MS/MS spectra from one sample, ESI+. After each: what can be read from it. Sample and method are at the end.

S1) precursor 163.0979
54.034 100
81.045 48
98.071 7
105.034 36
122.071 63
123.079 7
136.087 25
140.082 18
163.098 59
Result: Ion formula C8H11N4+; adduct and structure open. Confidence 1.00. RT 8.6 min.
Peak assignments: 163.098 precursor | 136.087 C7H10N3+ (HCN lost) | 122.071 C6H8N3+ (C2H3N lost) | 98.071 C4H8N3+ (C4H3N lost) | 81.045 C4H5N2+ (C4H6N2 lost) | 54.034 C3H4N+ (C5H7N3 lost)

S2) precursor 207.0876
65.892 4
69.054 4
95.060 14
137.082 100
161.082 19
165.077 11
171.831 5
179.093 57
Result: Ion formula C9H11N4O2+; adduct and structure open. Confidence 0.99. RT 10.8 min.
Peak assignments: 179.093 C8H11N4O+ (CO lost) | 165.077 C7H9N4O+ (C2H2O lost) | 161.082 C8H9N4+ (CH2O2 lost) | 137.082 C6H9N4+ (C3H2O2 lost) | 95.060 C5H7N2+ (C4H4N2O2 lost)

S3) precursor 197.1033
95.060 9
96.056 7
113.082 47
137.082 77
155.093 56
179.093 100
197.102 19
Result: Ion C8H13N4O2+, likely [M+H]+ of C8H12N4O2; structure open. Confidence 0.99. RT 10.0 min.
Peak assignments: 197.102 precursor | 179.093 C8H11N4O+ (H2O lost) | 155.093 C6H11N4O+ (C2H2O lost) | 137.082 C6H9N4+ (C2H4O2 lost) | 113.082 C4H9N4+ (C4H4O2 lost) | 96.056 C4H6N3+ (C4H7NO2 lost) | 95.060 C5H7N2+ (C3H6N2O2 lost)

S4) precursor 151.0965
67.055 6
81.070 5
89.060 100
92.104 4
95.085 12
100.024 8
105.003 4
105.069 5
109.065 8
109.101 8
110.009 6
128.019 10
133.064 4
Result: Ion formula C6H15O4+; adduct and structure open. Class: Organooxygen compounds. May be an in-source fragment. Confidence 1.00. RT 6.0 min.
Peak assignments: 89.060 C4H9O2+ (C2H6O2 lost) | 67.055 C5H7+ (CH8O4 lost)

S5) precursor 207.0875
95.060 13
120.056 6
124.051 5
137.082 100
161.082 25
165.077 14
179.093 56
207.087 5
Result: Ion formula C9H11N4O2+; adduct and structure open. Confidence 0.99. RT 10.3 min.
Peak assignments: 207.087 precursor | 179.093 C8H11N4O+ (CO lost) | 165.077 C7H9N4O+ (C2H2O lost) | 161.082 C8H9N4+ (CH2O2 lost) | 137.082 C6H9N4+ (C3H2O2 lost) | 124.051 C5H6N3O+ (C4H5NO lost) | 120.056 C6H6N3+ (C3H5NO2 lost) | 95.060 C5H7N2+ (C4H4N2O2 lost)

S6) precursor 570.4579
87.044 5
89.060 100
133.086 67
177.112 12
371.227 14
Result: Ion C29H64NO9+, likely [M+NH4]+ of C29H60O9; structure open. Class: Organooxygen compounds. Confidence 0.96. RT 5.9 min.
Structure candidates for C29H60O9 [M+NH4]+, most likely first: 0.26 CCCCCCCCCCCC(C)OCCOCCOCCOCCOCCOCCOCCOCCO | 0.14 CCCCCCCCCCCCCOCCOCCOCCOCCOCCOCCOCCOCCO | 0.04 CCCCCCCCCCC(CC)OCCOCCOCCOCCOCCOCCOCCOCCO (in silico) | 0.03 CCCCCCC(CCCCCC)OCCOCCOCCOCCOCCOCCOCCOCCO (in silico) | 0.53 none of these
Peak assignments: 371.227 C16H35O9+ (C13H29N lost) | 177.112 C8H17O4+ | 133.086 C6H13O3+ | 89.060 C4H9O2+ | 87.044 C4H7O2+

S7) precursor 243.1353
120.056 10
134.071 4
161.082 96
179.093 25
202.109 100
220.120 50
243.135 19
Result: Ion formula C12H15N6+; adduct and structure open. This ion alone may not settle the call. Confidence 0.98. RT 10.0 min.
Peak assignments: 243.135 precursor | 202.109 C10H12N5+ (C2H3N lost) | 161.082 C8H9N4+ (C4H6N2 lost) | 134.071 C7H8N3+ (C5H7N3 lost) | 120.056 C6H6N3+ (C6H9N3 lost)

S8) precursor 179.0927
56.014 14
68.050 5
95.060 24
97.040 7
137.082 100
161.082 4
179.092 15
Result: Ion formula C8H11N4O+; adduct and structure open. Confidence 1.00. RT 7.7 min.
Peak assignments: 179.092 precursor | 161.082 C8H9N4+ (H2O lost) | 137.082 C6H9N4+ (C2H2O lost) | 97.040 C4H5N2O+ (C4H6N2 lost) | 95.060 C5H7N2+ (C3H4N2O lost) | 68.050 C4H6N+ (C4H5N3O lost) | 56.014 C2H2NO+ (C6H9N3 lost)

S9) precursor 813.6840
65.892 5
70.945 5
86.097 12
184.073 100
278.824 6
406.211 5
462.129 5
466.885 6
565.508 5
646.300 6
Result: [M+H]+ of SM 42:2;O2, C47H93N2O6P (rule-based lipid annotation). Only the total of carbons and double bonds is known. RT 6.6 min.
Peak assignments: 565.508 C31H70N2O4P+ | 184.073 C5H15NO4P+ | 86.097 C5H12N+

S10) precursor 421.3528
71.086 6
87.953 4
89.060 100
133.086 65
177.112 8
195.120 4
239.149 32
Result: Ion C23H49O6+, likely [M+H]+ of C23H48O6; structure open. Class: Organooxygen compounds. Confidence 0.99. RT 6.0 min.
Structure candidates for C23H48O6 [M+H]+, most likely first: 0.16 2-[2-[2-[2-(2-tridecoxyethoxy)ethoxy]ethoxy]ethoxy]ethanol, CCCCCCCCCCCCCOCCOCCOCCOCCOCCO | 0.08 CCCCCCCCCCCC(C)OCCOCCOCCOCCOCCO (in silico) | 0.76 none of these
Peak assignments: 239.149 C10H23O6+ (C13H26 lost) | 71.086 C5H11+

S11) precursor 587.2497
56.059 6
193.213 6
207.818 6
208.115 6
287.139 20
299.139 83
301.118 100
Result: Ion formula C32H35N4O7+; adduct and structure open. Class: Tetrapyrroles and derivatives. Confidence 0.96. RT 6.0 min.
Peak assignments: 301.118 C16H17N2O4+ | 299.139 C17H19N2O3+ | 287.139 C16H19N2O3+

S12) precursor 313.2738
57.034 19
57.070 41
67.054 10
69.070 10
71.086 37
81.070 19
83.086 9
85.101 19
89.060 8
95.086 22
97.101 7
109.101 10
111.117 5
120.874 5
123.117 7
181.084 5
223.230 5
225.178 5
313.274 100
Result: Ion formula C19H37O3+; adduct and structure open. Class: Glycerolipids. Confidence 1.00. RT 6.2 min.
Peak assignments: 313.274 precursor | 123.117 C9H15+ (C10H22O3 lost) | 111.117 C8H15+ | 109.101 C8H13+ | 97.101 C7H13+ | 95.086 C7H11+ | 85.101 C6H13+ | 83.086 C6H11+ | 81.070 C6H9+ | 71.086 C5H11+ | 69.070 C5H9+ | 67.054 C5H7+ | 57.070 C4H9+ | 57.034 C3H5O+

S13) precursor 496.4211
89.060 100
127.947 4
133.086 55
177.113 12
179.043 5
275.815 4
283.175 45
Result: Ion C26H58NO7+, likely [M+NH4]+ of C26H54O7; structure open. Class: Organooxygen compounds. Confidence 0.91. RT 6.3 min.
Structure candidates for C26H54O7 [M+NH4]+, most likely first: 0.30 3,6,9,12,15,18-Hexaoxadotriacontan-1-ol, CCCCCCCCCCCCCCOCCOCCOCCOCCOCCOCCO | 0.07 CCCCCCCCCCCCC(C)OCCOCCOCCOCCOCCOCCO (in silico) | 0.63 none of these
Peak assignments: 283.175 C12H27O7+

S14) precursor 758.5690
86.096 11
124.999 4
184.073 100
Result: Level 3: PC 34:2 | C42H80NO8P | [M+H]+. Sum composition; the individual chains are not resolved. RT 6.9 min.
Peak assignments: 184.073 C5H15NO4P+ | 124.999 C2H6O4P+ | 86.096 C5H12N+

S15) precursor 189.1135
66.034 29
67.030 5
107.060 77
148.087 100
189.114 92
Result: Ion formula C10H13N4+; adduct and structure open. Confidence 1.00. RT 10.0 min.
Peak assignments: 189.114 precursor | 148.087 C8H10N3+ (C2H3N lost) | 107.060 C6H7N2+ (C4H6N2 lost) | 67.030 C3H3N2+ (C7H10N2 lost) | 66.034 C4H4N+ (C6H9N3 lost)

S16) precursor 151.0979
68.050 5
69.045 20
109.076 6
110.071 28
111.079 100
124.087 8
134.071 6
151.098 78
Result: Ion formula C7H11N4+; adduct and structure open. Confidence 0.99. RT 10.0 min.
Peak assignments: 151.098 precursor | 134.071 C7H8N3+ (NH3 lost) | 124.087 C6H10N3+ (HCN lost) | 110.071 C5H8N3+ (C2H3N lost) | 109.076 C6H9N2+ (CH2N2 lost) | 69.045 C3H5N2+ (C4H6N2 lost) | 68.050 C4H6N+ (C3H5N3 lost)

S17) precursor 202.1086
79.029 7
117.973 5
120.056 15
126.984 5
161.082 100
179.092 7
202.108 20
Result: Ion formula C10H12N5+; adduct and structure open. Confidence 1.00. RT 8.2 min.
Peak assignments: 202.108 precursor | 161.082 C8H9N4+ (C2H3N lost) | 120.056 C6H6N3+ (C4H6N2 lost) | 79.029 C4H3N2+ (C6H9N3 lost)

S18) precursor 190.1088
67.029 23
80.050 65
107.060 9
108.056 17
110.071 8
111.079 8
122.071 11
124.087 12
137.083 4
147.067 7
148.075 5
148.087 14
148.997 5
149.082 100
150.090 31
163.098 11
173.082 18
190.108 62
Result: Ion formula C9H12N5+; adduct and structure open. Confidence 0.99. RT 10.0 min.
Peak assignments: 190.108 precursor | 173.082 C9H9N4+ (NH3 lost) | 163.098 C8H11N4+ (HCN lost) | 150.090 C7H10N4+• | 149.082 C7H9N4+ (C2H3N lost) | 148.087 C8H10N3+ (CH2N2 lost) | 147.067 C7H7N4+ (C2H5N lost) | 137.083 C6H9N4+ (C3H3N lost) | 124.087 C6H10N3+ (C3H2N2 lost) | 122.071 C6H8N3+ (C3H4N2 lost) | 110.071 C5H8N3+ (C4H4N2 lost) | 108.056 C5H6N3+ (C4H6N2 lost) | 107.060 C6H7N2+ (C3H5N3 lost) | 80.050 C5H6N+ (C4H6N4 lost) | 67.029 C3H3N2+ (C6H9N3 lost)

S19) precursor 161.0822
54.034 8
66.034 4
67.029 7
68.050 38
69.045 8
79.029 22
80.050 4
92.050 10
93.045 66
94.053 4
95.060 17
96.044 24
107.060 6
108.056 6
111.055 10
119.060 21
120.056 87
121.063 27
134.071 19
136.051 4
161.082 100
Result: Ion formula C8H9N4+; adduct and structure open. Confidence 1.00. RT 10.3 min.
Peak assignments: 161.082 precursor | 134.071 C7H8N3+ (HCN lost) | 121.063 C6H7N3+• | 120.056 C6H6N3+ (C2H3N lost) | 119.060 C7H7N2+ (CH2N2 lost) | 108.056 C5H6N3+ (C3H3N lost) | 107.060 C6H7N2+ (C2H2N2 lost) | 95.060 C5H7N2+ (C3H2N2 lost) | 93.045 C5H5N2+ (C3H4N2 lost) | 92.050 C6H6N+ (C2H3N3 lost) | 80.050 C5H6N+ (C3H3N3 lost) | 79.029 C4H3N2+ (C4H6N2 lost) | 69.045 C3H5N2+ (C5H4N2 lost) | 68.050 C4H6N+ (C4H3N3 lost) | 67.029 C3H3N2+ (C5H6N2 lost) | 66.034 C4H4N+ (C4H5N3 lost) | 54.034 C3H4N+ (C5H5N3 lost)

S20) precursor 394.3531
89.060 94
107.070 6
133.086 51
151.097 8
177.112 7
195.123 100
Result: Ion C21H48NO5+, likely [M+NH4]+ of C21H44O5; structure open. Class: Organooxygen compounds. Confidence 0.98. RT 6.0 min.
Structure candidates for C21H44O5 [M+NH4]+, most likely first: 0.13 2-[2-[2-(2-tridecoxyethoxy)ethoxy]ethoxy]ethanol, CCCCCCCCCCCCCOCCOCCOCCOCCO | 0.06 2-[2-[2-(2-tridecan-7-yloxyethoxy)ethoxy]ethoxy]ethanol, CCCCCCC(CCCCCC)OCCOCCOCCOCCO | 0.04 CCCCCCCCCCCC(C)OCCOCCOCCOCCO (in silico) | 0.77 none of these
Peak assignments: 195.123 C8H19O5+ (C13H29N lost) | 151.097 C6H15O4+ | 107.070 C4H11O3+

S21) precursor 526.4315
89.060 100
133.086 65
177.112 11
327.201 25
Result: Ion C27H60NO8+, likely [M+NH4]+ of C27H56O8; structure open. Class: Organooxygen compounds. Confidence 0.98. RT 6.0 min.
Structure candidates for C27H56O8 [M+NH4]+, most likely first: 0.19 CCCCCCCCCCCCCOCCOCCOCCOCCOCCOCCOCCO | 0.10 CCCCCCCCCCCC(C)OCCOCCOCCOCCOCCOCCOCCO (in silico) | 0.71 none of these
Peak assignments: 327.201 C14H31O8+ (C13H29N lost)

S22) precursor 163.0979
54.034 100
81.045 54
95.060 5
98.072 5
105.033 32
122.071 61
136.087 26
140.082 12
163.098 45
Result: Ion formula C8H11N4+; adduct and structure open. Confidence 1.00. RT 7.8 min.
Peak assignments: 163.098 precursor | 136.087 C7H10N3+ (HCN lost) | 122.071 C6H8N3+ (C2H3N lost) | 98.072 C4H8N3+ (C4H3N lost) | 95.060 C5H7N2+ (C3H4N2 lost) | 81.045 C4H5N2+ (C4H6N2 lost) | 54.034 C3H4N+ (C5H7N3 lost)

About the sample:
Organism: Homo sapiens
MS platform: Q Exactive
Sample: material: plasma; clinical group: osteoarthritis
Data set: 05122022 Osteoarthritis plasma
